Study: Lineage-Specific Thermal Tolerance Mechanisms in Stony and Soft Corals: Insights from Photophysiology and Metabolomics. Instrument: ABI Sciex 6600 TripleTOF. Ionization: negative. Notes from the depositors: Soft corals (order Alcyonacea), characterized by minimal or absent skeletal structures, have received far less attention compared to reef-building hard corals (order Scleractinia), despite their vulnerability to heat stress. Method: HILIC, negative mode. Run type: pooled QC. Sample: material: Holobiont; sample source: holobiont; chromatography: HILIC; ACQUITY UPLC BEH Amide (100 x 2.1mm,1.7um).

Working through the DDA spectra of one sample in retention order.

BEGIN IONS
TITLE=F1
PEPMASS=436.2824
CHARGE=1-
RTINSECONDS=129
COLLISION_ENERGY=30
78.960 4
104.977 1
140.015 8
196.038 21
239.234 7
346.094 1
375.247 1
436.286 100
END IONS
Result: The ion is C21H43NO6P-. Likely class: Glycerophospholipids. Estimated probability 1.00.

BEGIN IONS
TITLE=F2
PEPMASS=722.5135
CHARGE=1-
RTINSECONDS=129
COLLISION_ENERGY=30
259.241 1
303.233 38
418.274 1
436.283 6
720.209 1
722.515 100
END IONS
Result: Fragments: 436.283 C21H43NO6P-, 303.233 C20H31O2-. C41H73NO7P-; most likely C41H74NO7P as [M-H]-. No structure assigned. Likely class: Glycerophospholipids. Estimated probability 0.98.

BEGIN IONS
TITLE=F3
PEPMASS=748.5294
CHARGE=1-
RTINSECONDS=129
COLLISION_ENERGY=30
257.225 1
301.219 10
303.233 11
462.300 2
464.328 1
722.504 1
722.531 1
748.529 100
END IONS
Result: Main product ions: 722.504 C41H73NO7P-, 464.328 C27H47NO3P-, 462.300 C23H45NO6P-, 303.233 C20H31O2-, 301.219 C20H29O2-, 257.225 C19H29-. C43H75NO7P-; most likely C43H76NO7P as [M-H]-. No structure assigned. Likely class: Glycerophospholipids. Estimated probability 0.98.

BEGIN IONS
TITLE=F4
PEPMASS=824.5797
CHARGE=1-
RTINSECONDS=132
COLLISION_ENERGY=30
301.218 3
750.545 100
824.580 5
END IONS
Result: The ion is C46H83NO9P-. Likely class: Glycerophospholipids. Estimated probability 0.99.

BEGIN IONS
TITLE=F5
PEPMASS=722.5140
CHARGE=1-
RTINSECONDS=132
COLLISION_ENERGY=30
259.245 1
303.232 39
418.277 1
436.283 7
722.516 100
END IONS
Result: Fragment formulas: 436.283 C21H43NO6P-, 303.232 C20H31O2-. C41H73NO7P-; most likely C41H74NO7P as [M-H]-. No structure assigned. Likely class: Glycerophospholipids. Estimated probability 0.99.

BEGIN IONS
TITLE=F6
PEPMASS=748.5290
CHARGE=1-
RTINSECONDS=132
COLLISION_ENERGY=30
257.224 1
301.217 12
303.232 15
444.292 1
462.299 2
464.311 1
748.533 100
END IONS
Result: Assigned ions: 303.232 C20H31O2-, 301.217 C20H29O2-. C43H75NO7P-; most likely C43H76NO7P as [M-H]-. No structure assigned. Likely class: Glycerophospholipids. Estimated probability 0.99.

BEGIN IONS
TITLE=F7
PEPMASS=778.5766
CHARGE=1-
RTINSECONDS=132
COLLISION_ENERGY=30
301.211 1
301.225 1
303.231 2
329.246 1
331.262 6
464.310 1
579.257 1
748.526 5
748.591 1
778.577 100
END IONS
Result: The ion is C45H81NO7P-. Estimated probability 0.93.

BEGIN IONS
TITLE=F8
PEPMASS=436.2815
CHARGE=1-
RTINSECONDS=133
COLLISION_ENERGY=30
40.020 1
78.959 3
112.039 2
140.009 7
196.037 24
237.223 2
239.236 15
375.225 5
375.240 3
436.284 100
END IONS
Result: Fragment formulas: 239.236 C16H31O-, 196.037 C5H11NO5P-, 78.959 O3P-. The ion is C21H43NO6P-. Likely class: Glycerophospholipids. Estimated probability 1.00.

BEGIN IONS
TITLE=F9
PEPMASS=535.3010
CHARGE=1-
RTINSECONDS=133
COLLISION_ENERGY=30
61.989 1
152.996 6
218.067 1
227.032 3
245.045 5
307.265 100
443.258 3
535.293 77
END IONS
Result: Main product ions: 307.265 C20H35O2-, 152.996 C3H6O5P-. Lipid: LPG 20:2 (C26H49O9P, [M-H]-).

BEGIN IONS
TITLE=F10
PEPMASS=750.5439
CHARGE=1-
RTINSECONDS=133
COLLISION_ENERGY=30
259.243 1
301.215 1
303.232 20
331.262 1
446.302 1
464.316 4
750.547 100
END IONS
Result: Peaks explained: 464.316 C23H47NO6P-, 303.232 C20H31O2-. C43H77NO7P-; most likely C43H78NO7P as [M-H]-. No structure assigned. Likely class: Glycerophospholipids. Estimated probability 0.98.

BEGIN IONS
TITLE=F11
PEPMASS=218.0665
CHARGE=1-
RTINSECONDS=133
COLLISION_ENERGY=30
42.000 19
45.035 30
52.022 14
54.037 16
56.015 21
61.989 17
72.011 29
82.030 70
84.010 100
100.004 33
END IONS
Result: Fragments: 100.004 C3H2NO3-, 84.010 C3H2NO2-, 82.030 C4H4NO-. The ion is C8H12NO6-. Estimated probability 0.96.

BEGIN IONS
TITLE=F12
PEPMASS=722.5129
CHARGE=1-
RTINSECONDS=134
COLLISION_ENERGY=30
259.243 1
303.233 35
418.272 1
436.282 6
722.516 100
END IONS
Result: Assigned ions: 436.282 C21H43NO6P-, 418.272 C21H41NO5P-, 303.233 C20H31O2-, 259.243 C19H31-. C41H73NO7P-; most likely C41H74NO7P as [M-H]-. No structure assigned. Estimated probability 0.99.

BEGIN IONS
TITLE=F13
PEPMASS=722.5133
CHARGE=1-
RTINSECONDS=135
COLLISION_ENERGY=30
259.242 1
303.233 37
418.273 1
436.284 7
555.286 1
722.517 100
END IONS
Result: Assigned ions: 436.284 C21H43NO6P-, 303.233 C20H31O2-. C41H73NO7P-; most likely C41H74NO7P as [M-H]-. No structure assigned. Likely class: Glycerophospholipids. Estimated probability 0.98.

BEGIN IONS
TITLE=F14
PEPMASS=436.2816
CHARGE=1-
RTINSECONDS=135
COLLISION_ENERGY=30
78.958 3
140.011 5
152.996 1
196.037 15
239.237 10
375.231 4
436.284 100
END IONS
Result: Peaks explained: 375.231 C19H36O5P-, 239.237 C16H31O-, 196.037 C5H11NO5P-, 140.011 C2H7NO4P-. The ion is C21H43NO6P-. Likely class: Glycerophospholipids. Estimated probability 1.00.

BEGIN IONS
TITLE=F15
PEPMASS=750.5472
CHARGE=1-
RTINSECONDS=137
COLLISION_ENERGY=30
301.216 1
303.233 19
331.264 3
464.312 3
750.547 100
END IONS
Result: Main product ions: 464.312 C23H47NO6P-, 331.264 C22H35O2-, 303.233 C20H31O2-, 301.216 C20H29O2-. Lipid PE O-38:5 (C43H78NO7P, [M-H]-); chains and positions are not fixed. Estimated probability 0.91.

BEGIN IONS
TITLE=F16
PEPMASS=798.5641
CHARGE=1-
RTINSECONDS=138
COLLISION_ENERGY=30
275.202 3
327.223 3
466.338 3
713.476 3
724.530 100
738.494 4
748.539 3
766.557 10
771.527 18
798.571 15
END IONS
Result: The ion is C44H81NO9P-. Estimated probability 0.97.

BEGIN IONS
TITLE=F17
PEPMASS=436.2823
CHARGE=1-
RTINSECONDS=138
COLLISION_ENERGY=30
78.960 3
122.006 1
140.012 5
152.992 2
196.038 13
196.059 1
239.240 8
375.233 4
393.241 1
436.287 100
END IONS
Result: Fragment formulas: 375.233 C19H36O5P-, 239.240 C16H31O-, 140.012 C2H7NO4P-, 78.960 O3P-. The ion is C21H43NO6P-. Likely class: Glycerophospholipids. Estimated probability 1.00.

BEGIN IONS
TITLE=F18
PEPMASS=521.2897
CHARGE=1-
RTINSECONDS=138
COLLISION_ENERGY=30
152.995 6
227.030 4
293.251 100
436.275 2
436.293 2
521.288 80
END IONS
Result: Fragments: 293.251 C19H33O2-, 152.995 C3H6O5P-. Level 3: LPG 19:2 | C25H47O9P | [M-H]-.

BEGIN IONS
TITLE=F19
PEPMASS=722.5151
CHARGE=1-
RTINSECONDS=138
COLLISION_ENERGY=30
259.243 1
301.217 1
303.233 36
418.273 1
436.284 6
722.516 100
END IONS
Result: Main product ions: 436.284 C21H43NO6P-, 303.233 C20H31O2-. C41H73NO7P-; most likely C41H74NO7P as [M-H]-. No structure assigned. Estimated probability 0.99.

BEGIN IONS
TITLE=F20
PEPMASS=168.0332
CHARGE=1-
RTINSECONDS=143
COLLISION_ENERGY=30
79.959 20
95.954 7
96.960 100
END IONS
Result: C4H10NO4S-; most likely C4H11NO4S as [M-H]-. No structure assigned. Likely class: Organic sulfuric acids and derivatives. Estimated probability 1.00.
Ranked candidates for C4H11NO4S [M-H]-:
- [2-(dimethylamino)ethoxy]sulfonic acid, CN(C)CCOS(=O)(=O)O: 0.18
- 2-(ethylamino)ethyl hydrogen sulfate, CCNCCOS(=O)(=O)O: 0.07
- (2-amino-2-methylpropyl) hydrogen sulfate, CC(C)(N)COS(=O)(=O)O: 0.03
- none of these: 0.72

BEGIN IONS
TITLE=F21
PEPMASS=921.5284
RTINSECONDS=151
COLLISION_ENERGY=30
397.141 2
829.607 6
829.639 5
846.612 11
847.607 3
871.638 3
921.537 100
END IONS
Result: No annotation.

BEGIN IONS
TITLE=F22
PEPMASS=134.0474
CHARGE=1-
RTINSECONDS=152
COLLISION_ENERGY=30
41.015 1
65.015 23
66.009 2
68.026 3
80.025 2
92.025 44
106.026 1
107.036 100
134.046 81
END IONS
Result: The precursor loses CHN (hydrogen cyanide) to 107.036. Putatively Adenine (C5H5N5, [M-H]-): Nc1ncnc2[nH]cnc12

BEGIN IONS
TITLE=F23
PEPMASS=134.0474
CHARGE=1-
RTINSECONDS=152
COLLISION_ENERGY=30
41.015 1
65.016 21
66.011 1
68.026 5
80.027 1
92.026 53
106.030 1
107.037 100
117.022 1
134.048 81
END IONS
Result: Losses: CHN (hydrogen cyanide) to 107.037. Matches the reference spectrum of Adenine. Formula C5H5N5, ion [M-H]-, structure Nc1ncnc2[nH]cnc12.

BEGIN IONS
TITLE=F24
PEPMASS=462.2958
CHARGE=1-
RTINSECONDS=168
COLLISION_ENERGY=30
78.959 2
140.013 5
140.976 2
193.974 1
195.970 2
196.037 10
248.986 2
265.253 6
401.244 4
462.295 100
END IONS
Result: The ion is C23H45NO6P-. Estimated probability 0.99.

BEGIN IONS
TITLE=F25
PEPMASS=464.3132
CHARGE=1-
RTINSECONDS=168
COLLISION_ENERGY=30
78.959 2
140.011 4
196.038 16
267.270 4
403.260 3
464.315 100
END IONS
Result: Assigned ions: 267.270 C18H35O-, 196.038 C5H11NO5P-. The ion is C23H47NO6P-. Likely class: Glycerophospholipids. Estimated probability 1.00.

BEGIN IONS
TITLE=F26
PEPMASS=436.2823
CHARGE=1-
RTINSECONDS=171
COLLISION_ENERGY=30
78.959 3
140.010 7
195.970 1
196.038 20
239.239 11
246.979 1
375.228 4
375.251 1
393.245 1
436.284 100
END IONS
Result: Fragment formulas: 375.228 C19H36O5P-, 239.239 C16H31O-, 196.038 C5H11NO5P-, 140.010 C2H7NO4P-. The ion is C21H43NO6P-. Estimated probability 1.00.

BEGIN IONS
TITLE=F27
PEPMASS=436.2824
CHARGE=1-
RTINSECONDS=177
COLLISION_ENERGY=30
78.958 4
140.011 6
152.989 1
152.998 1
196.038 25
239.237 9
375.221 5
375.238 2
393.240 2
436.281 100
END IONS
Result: Assigned ions: 393.240 C19H38O6P-, 239.237 C16H31O-, 140.011 C2H7NO4P-, 78.958 O3P-. The ion is C21H43NO6P-. Likely class: Glycerophospholipids. Estimated probability 1.00.

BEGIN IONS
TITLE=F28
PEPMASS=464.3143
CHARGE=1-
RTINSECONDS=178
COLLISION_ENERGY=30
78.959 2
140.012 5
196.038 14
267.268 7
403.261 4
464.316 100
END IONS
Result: Peaks explained: 267.268 C18H35O-, 196.038 C5H11NO5P-, 140.012 C2H7NO4P-. The ion is C23H47NO6P-. Likely class: Glycerophospholipids. Estimated probability 1.00.

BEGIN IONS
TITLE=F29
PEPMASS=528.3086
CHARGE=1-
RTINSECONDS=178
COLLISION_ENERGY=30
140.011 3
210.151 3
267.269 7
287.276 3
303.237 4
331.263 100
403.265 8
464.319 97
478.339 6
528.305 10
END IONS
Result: Main product ions: 331.263 C22H35O2-, 267.269 C18H35O-. Fragments are those of a lysophosphatidylethanolamine. Mass fits LPE 22:4, C27H48NO7P, as [M-H]-.

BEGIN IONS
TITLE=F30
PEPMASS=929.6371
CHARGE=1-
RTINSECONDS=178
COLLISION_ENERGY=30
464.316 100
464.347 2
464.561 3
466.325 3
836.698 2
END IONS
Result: The ion is C46H95N2O12P2-. Likely class: Glycerophospholipids. Another ion of the same compound would help confirm this. Estimated probability 0.98.

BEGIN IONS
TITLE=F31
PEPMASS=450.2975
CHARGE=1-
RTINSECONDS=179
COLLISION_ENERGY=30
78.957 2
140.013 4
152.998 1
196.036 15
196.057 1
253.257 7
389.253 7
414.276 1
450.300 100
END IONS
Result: Peaks explained: 414.276 C22H41NO4P-, 196.036 C5H11NO5P-. The ion is C22H45NO6P-. Likely class: Glycerophospholipids. Estimated probability 1.00.

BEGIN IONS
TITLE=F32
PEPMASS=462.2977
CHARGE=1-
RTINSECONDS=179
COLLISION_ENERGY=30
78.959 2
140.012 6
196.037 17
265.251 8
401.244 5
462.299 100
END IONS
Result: Fragment formulas: 265.251 C18H33O-, 196.037 C5H11NO5P-. The ion is C23H45NO6P-. Likely class: Glycerophospholipids. Estimated probability 0.99.

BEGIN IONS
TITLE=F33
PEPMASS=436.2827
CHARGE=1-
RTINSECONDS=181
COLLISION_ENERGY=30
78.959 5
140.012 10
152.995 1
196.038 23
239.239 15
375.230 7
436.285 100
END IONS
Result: Peaks explained: 239.239 C16H31O-, 196.038 C5H11NO5P-, 140.012 C2H7NO4P-. The ion is C21H43NO6P-. Likely class: Glycerophospholipids. Estimated probability 1.00.

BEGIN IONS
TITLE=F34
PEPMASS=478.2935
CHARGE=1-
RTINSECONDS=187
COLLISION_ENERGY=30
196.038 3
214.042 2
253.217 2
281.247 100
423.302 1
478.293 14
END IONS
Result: LPE 18:1, C23H46NO7P, [M-H]-; lysophosphatidylethanolamine by its class-specific fragments.

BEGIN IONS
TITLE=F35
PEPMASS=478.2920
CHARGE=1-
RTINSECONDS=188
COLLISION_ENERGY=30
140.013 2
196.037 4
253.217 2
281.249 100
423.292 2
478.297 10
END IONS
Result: [M-H]- of LPE 18:1, C23H46NO7P (rule-based lipid annotation). Double-bond position and branching are not determined.

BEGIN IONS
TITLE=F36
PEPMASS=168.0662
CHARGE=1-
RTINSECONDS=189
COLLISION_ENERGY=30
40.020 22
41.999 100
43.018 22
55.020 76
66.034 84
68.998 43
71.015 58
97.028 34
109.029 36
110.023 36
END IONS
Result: Assigned ions: 66.034 C4H4N-, 55.020 C3H3O-, 41.999 CNO-. Best ion formula, uncertain: C8H10NO3-. Estimated probability 0.73.

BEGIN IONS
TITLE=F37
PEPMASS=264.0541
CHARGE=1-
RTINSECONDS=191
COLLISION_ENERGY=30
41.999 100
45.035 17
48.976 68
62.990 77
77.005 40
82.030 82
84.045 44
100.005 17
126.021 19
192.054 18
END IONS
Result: The ion is C9H14NO6S-. Another ion of the same compound would help confirm this. Estimated probability 0.92.

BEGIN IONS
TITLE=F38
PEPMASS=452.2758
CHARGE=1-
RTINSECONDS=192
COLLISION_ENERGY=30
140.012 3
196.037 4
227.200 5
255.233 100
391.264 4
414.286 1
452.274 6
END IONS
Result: Fragments: 255.233 C16H31O2-, 227.200 C14H27O2-, 196.037 C5H11NO5P-. lysophosphatidylethanolamine; LPE 16:0; C21H44NO7P; [M-H]-.
